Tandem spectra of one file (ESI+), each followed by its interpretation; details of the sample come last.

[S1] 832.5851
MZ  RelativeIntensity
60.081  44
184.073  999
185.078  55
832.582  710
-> C48H83NO8P+; most likely C48H82NO8P as [M+H]+. No structure assigned. Likely class: Glycerophospholipids.
Peak formulas, by exact mass: 60.081 C3H10N+; 184.073 C5H15NO4P+; 832.582 precursor

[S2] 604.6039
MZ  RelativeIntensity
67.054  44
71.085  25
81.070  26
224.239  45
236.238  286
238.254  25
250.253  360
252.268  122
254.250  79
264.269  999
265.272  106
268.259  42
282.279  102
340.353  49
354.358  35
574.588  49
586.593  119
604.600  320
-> Ion formula C40H78NO2+; adduct and structure open. Likely class: Sphingolipids.
Peak formulas, by exact mass: 67.054 C5H7+; 236.238 C16H30N+; 250.253 C17H32N+; 252.268 C17H34N+; 264.269 C18H34N+; 282.279 C18H36NO+; 586.593 C40H76NO+ (loss of H2O); 604.600 precursor

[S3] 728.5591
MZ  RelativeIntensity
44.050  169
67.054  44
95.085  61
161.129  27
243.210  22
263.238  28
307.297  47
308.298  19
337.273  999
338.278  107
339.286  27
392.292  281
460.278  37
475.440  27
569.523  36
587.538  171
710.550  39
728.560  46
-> C41H79NO7P+; most likely C41H78NO7P as [M+H]+. No structure assigned. Likely class: Glycerophospholipids.
Peak formulas, by exact mass: 44.050 C2H6N+; 67.054 C5H7+; 95.085 C7H11+; 337.273 C21H37O3+; 392.292 C20H43NO4P+; 587.538 C39H71O3+; 728.560 precursor

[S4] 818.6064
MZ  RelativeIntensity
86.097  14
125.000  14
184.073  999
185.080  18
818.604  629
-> C48H85NO7P+; most likely C48H84NO7P as [M+H]+. No structure assigned. Likely class: Glycerophospholipids.
Peak formulas, by exact mass: 184.073 C5H15NO4P+; 818.604 precursor

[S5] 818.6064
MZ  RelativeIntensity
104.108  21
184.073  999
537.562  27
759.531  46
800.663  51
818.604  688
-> C48H85NO7P+; most likely C48H84NO7P as [M+H]+. No structure assigned. Likely class: Glycerophospholipids.
Peak formulas, by exact mass: 184.073 C5H15NO4P+; 759.531 C45H76O7P+ (loss of C3H9N); 818.604 precursor

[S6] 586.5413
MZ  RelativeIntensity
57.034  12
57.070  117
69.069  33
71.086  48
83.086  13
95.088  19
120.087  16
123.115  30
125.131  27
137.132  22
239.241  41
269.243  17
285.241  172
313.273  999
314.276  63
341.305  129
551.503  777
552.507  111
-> Head-group and chain ions give diacylglycerol: DG 16:0_16:0, C35H68O5, [M+NH4]+.
Peak formulas, by exact mass: 57.070 C4H9+; 71.086 C5H11+; 285.241 C17H33O3+; 313.273 C19H37O3+; 341.305 C21H41O3+; 551.503 C35H67O4+ (loss of H2O + NH3)

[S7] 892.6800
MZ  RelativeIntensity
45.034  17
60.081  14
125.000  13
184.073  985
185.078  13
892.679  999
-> Level 3: PC 44:5 | C52H94NO8P | [M+H]+.
Peak formulas, by exact mass: 184.073 C5H15NO4P+; 892.679 precursor

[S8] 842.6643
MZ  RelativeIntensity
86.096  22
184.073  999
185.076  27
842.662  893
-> C48H93NO8P+; most likely C48H92NO8P as [M+H]+. No structure assigned. Likely class: Glycerophospholipids.
Peak formulas, by exact mass: 184.073 C5H15NO4P+; 842.662 precursor

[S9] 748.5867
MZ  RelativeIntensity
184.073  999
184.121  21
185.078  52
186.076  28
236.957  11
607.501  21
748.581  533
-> Lipid: PC 33:0 (C41H82NO8P, [M+H]+). Only the total of carbons and double bonds is known.
Peak formulas, by exact mass: 184.073 C5H15NO4P+; 748.581 precursor

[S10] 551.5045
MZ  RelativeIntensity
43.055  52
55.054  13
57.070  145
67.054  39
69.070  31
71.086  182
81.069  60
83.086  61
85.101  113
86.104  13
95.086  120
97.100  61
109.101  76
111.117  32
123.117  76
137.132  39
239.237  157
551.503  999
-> Ion formula C35H67O4+; adduct and structure open. Likely class: Glycerolipids.
Peak formulas, by exact mass: 43.055 C3H7+; 55.054 C4H7+; 57.070 C4H9+; 67.054 C5H7+; 69.070 C5H9+; 71.086 C5H11+; 81.069 C6H9+; 83.086 C6H11+; 85.101 C6H13+; 95.086 C7H11+; 97.100 C7H13+; 109.101 C8H13+; 111.117 C8H15+; 123.117 C9H15+; 137.132 C10H17+; 239.237 C16H31O+; 551.503 precursor

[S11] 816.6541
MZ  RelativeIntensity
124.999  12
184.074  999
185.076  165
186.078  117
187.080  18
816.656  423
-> C46H91NO8P+; most likely C46H90NO8P as [M+H]+. No structure assigned. Likely class: Glycerophospholipids.
Peak formulas, by exact mass: 184.074 C5H15NO4P+; 816.656 precursor

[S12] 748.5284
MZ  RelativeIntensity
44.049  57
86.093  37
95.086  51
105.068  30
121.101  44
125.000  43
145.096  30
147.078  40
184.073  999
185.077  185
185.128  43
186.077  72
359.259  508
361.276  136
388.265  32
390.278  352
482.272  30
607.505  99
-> Ion formula C43H75NO7P+; adduct and structure open. Likely class: Glycerophospholipids.
Peak formulas, by exact mass: 44.049 C2H6N+; 95.086 C7H11+; 121.101 C9H13+; 125.000 C2H6O4P+; 184.073 C5H15NO4P+; 359.259 C23H35O3+; 361.276 C26H35N+•; 390.278 C27H36NO+

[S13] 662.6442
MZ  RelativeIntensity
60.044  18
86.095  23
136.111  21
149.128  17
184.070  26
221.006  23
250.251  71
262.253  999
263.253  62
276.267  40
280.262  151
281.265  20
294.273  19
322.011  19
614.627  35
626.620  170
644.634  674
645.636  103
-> C43H84NO3+; most likely C43H83NO3 as [M+H]+. No structure assigned.
Peak formulas, by exact mass: 262.253 C18H32N+; 276.267 C19H34N+; 644.634 C43H82NO2+ (loss of H2O)

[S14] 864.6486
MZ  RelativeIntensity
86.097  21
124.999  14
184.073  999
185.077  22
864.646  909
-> C50H91NO8P+; most likely C50H90NO8P as [M+H]+. No structure assigned. Likely class: Glycerophospholipids.
Peak formulas, by exact mass: 184.073 C5H15NO4P+; 864.646 precursor

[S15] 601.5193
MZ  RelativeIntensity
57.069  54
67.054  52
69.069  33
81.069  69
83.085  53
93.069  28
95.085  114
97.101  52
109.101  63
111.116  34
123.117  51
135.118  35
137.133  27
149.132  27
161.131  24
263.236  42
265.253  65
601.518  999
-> C39H69O4+; most likely C39H70O5 as [M+H-H2O]+. No structure assigned. Likely class: Glycerolipids.
Peak formulas, by exact mass: 57.069 C4H9+; 67.054 C5H7+; 69.069 C5H9+; 81.069 C6H9+; 83.085 C6H11+; 93.069 C7H9+; 95.085 C7H11+; 97.101 C7H13+; 109.101 C8H13+; 111.116 C8H15+; 123.117 C9H15+; 137.133 C10H17+; 149.132 C11H17+; 263.236 C18H31O+; 265.253 C18H33O+; 601.518 precursor

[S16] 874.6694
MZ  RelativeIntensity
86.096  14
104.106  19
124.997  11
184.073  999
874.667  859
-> C52H93NO7P+; most likely C52H92NO7P as [M+H]+. No structure assigned. Likely class: Glycerophospholipids.
Peak formulas, by exact mass: 184.073 C5H15NO4P+; 874.667 precursor

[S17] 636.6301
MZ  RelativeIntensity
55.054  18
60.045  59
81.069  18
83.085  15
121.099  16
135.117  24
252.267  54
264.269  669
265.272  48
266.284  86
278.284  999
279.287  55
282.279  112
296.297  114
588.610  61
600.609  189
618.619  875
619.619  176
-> Level 3: Cer 41:1;O2 | C41H81NO3 | [M+H]+.
Peak formulas, by exact mass: 60.045 C2H6NO+; 264.269 C18H34N+; 266.284 C18H36N+; 278.284 C19H36N+; 282.279 C18H36NO+; 600.609 C41H78NO+ (loss of 2 H2O); 618.619 C41H80NO2+ (loss of H2O)

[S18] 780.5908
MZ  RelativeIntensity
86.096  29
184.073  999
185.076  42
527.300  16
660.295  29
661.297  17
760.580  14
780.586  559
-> Ion formula C45H83NO7P+; adduct and structure open. Likely class: Glycerophospholipids.
Peak formulas, by exact mass: 184.073 C5H15NO4P+; 780.586 precursor

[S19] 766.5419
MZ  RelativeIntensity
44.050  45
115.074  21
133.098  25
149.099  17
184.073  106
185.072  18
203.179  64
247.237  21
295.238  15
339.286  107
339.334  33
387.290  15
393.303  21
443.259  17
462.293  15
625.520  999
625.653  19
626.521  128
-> Ion formula C43H77NO8P+; adduct and structure open. Likely class: Glycerophospholipids.
Peak formulas, by exact mass: 44.050 C2H6N+; 184.073 C5H15NO4P+; 203.179 C15H23+; 625.520 C41H69O4+

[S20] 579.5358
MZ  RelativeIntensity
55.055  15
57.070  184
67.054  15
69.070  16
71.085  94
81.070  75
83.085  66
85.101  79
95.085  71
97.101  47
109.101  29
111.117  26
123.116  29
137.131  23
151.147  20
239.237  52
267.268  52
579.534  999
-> Ion formula C37H71O4+; adduct and structure open. Likely class: Glycerolipids.
Peak formulas, by exact mass: 55.055 C4H7+; 57.070 C4H9+; 67.054 C5H7+; 69.070 C5H9+; 71.085 C5H11+; 81.070 C6H9+; 83.085 C6H11+; 85.101 C6H13+; 95.085 C7H11+; 97.101 C7H13+; 109.101 C8H13+; 111.117 C8H15+; 123.116 C9H15+; 137.131 C10H17+; 151.147 C11H19+; 239.237 C16H31O+; 267.268 C18H35O+; 579.534 precursor

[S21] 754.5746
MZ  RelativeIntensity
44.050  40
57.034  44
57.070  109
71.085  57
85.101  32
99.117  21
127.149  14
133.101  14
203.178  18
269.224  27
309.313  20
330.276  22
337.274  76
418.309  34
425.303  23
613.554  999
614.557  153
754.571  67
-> Ion formula C43H81NO7P+; adduct and structure open. Likely class: Glycerophospholipids.
Peak formulas, by exact mass: 57.034 C3H5O+; 57.070 C4H9+; 71.085 C5H11+; 337.274 C21H37O3+; 613.554 C41H73O3+; 754.571 precursor

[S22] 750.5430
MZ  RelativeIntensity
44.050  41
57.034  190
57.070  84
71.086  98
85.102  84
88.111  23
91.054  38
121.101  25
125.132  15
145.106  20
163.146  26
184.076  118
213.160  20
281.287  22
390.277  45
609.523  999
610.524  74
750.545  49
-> Ion formula C43H77NO7P+; adduct and structure open. Likely class: Glycerophospholipids.
Peak formulas, by exact mass: 44.050 C2H6N+; 57.034 C3H5O+; 57.070 C4H9+; 71.086 C5H11+; 85.102 C6H13+; 184.076 C12H10NO+; 390.277 C20H41NO4P+; 609.523 C41H69O3+; 750.545 precursor

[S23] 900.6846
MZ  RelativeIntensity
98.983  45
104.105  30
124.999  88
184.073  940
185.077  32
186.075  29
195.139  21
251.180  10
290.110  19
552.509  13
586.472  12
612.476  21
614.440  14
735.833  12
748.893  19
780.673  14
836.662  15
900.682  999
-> Ion formula C54H95NO7P+; adduct and structure open.
Peak formulas, by exact mass: 98.983 H4O4P+; 124.999 C2H6O4P+; 184.073 C5H15NO4P+; 900.682 precursor

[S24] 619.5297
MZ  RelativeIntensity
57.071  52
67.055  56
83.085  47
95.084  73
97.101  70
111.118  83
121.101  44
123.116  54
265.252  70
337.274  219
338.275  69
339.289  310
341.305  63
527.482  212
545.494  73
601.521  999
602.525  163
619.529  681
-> C39H71O5+; most likely C39H70O5 as [M+H]+. No structure assigned. Likely class: Glycerolipids.
Peak formulas, by exact mass: 67.055 C5H7+; 83.085 C6H11+; 97.101 C7H13+; 121.101 C9H13+; 265.252 C18H33O+; 337.274 C21H37O3+; 339.289 C21H39O3+; 341.305 C21H41O3+; 527.482 C36H63O2+ (loss of C3H8O3); 545.494 C36H65O3+ (loss of C3H6O2); 601.521 C39H69O4+ (loss of H2O); 619.529 precursor

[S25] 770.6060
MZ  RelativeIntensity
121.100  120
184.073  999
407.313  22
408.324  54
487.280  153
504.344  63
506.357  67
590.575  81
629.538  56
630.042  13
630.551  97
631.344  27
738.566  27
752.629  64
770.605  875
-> Level 3: PC O-36:3 | C44H84NO7P | [M+H]+. Sum composition; the individual chains are not resolved.
Peak formulas, by exact mass: 121.100 C9H13+; 184.073 C5H15NO4P+; 487.280 C25H44O7P+; 504.344 C26H51NO6P+; 770.605 precursor

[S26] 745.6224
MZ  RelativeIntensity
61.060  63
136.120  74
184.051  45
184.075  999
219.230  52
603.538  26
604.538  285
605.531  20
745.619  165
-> C42H86N2O6P+; most likely C42H85N2O6P as [M+H]+. No structure assigned.
Peak formulas, by exact mass: 184.075 C12H10NO+; 745.619 precursor

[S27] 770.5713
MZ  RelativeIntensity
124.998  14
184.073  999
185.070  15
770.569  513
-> C43H81NO8P+; most likely C43H80NO8P as [M+H]+. No structure assigned. Likely class: Glycerophospholipids.
Peak formulas, by exact mass: 184.073 C5H15NO4P+; 770.569 precursor

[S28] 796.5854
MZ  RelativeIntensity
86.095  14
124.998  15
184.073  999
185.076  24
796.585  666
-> C45H83NO8P+; most likely C45H82NO8P as [M+H]+. No structure assigned. Likely class: Glycerophospholipids.
Peak formulas, by exact mass: 184.073 C5H15NO4P+; 796.585 precursor

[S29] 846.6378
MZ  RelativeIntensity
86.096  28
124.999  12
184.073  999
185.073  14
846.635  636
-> C50H89NO7P+; most likely C50H88NO7P as [M+H]+. No structure assigned. Likely class: Glycerophospholipids.
Peak formulas, by exact mass: 184.073 C5H15NO4P+; 846.635 precursor

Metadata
Species: Homo sapiens
Instrument: 6545 Q-TOF LC/MS
Study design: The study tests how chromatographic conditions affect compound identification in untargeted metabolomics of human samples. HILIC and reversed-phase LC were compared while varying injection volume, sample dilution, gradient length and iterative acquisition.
Dose: 40 uL injection
Title: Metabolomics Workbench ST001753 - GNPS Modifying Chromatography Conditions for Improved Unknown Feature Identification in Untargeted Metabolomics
Tags: GNPS
